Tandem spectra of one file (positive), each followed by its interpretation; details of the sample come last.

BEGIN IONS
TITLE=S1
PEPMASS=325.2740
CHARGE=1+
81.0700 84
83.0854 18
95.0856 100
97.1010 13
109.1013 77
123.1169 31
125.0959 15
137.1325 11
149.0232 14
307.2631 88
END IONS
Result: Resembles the [M+H]+ spectrum of FA 20:3 (m/z 307.2632); the precursor differs by +H2O. Ion formula C20H37O3+. The link is tentative. Observed at 118 s. Energy setting: 30.

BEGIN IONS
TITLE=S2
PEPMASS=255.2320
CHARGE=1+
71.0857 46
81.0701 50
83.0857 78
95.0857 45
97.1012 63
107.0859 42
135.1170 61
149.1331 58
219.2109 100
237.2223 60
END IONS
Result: The ion is C16H31O2+. Class: Fatty Acyls. Observed at 127 s. Energy setting: 30.

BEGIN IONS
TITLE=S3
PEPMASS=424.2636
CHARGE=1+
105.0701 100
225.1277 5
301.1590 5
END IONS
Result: The ion is C30H34NO+. Observed at 144 s. Energy setting: 30.
Structure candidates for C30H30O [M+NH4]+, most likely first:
  2,4,5-tris(1-phenylethyl)phenol, CC(c1ccccc1)c1cc(C(C)c2ccccc2)c(C(C)c2ccccc2)cc1O 23%
  2,3,6-tris(1-phenylethyl)phenol, CC(c1ccccc1)c1ccc(C(C)c2ccccc2)c(C(C)c2ccccc2)c1O 14%
  2,4,6-tris(1-phenylethyl)phenol, CC(c1ccccc1)c1cc(C(C)c2ccccc2)c(O)c(C(C)c2ccccc2)c1 8%
  2,3,5-tris(1-phenylethyl)phenol, CC(c1ccccc1)c1cc(O)c(C(C)c2ccccc2)c(C(C)c2ccccc2)c1 5%
  3,4,5-tris(1-phenylethyl)phenol, CC(c1ccccc1)c1cc(O)cc(C(C)c2ccccc2)c1C(C)c1ccccc1 4%
  none of these 46%

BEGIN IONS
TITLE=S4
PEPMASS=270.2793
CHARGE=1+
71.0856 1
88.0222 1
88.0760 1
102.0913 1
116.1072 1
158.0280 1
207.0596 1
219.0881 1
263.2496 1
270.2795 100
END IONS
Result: Peaks explained: 116.1072 C6H14NO+, 102.0913 C5H12NO+, 88.0760 C4H10NO+, 71.0856 C5H11+. The ion is C17H36NO+. Observed at 154 s. Energy setting: 30.
Structure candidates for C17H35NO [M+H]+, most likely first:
  Heptadecanamide, CCCCCCCCCCCCCCCCC(N)=O 11%
  Capsi-amide, CC(=O)NCCCCCCCCCCCCC(C)C 5%
  none of these 84%

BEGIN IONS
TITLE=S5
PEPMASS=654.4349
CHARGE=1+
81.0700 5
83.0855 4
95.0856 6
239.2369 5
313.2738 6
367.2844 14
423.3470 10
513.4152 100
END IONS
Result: Tentative composition C32H65NO10P+. Observed at 165 s. Energy setting: 30.

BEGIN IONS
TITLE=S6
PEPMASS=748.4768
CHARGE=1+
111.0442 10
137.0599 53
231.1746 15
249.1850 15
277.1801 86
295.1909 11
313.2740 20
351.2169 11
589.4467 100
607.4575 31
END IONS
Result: Tentative composition C38H71NO11P+. Observed at 170 s. Energy setting: 30.

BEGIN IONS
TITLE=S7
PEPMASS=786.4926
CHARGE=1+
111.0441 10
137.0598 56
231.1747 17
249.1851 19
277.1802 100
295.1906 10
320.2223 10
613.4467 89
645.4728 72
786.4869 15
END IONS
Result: The ion is C41H73NO11P+. Class: Glycerophospholipids. This ion alone may not settle the call. Observed at 182 s. Energy setting: 30.

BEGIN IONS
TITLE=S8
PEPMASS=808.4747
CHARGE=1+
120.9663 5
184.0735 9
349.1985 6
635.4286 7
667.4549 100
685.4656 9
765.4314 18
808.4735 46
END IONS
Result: Assigned ions: 765.4314 C39H67NaO11P+, 349.1985 C18H30NaO5+. The ion is C41H72NNaO11P+. Class: Glycerophospholipids. Observed at 183 s. Energy setting: 30.

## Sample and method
Organism or sample type: Arabidopsis thaliana
MS platform: Thermo Q Exactive HF hybrid Orbitrap
Method: lipidomics, CSH C18, positive mode
Material: plant tissue
Title: Arabidopsis Nit1 knockout metabolomics
Repository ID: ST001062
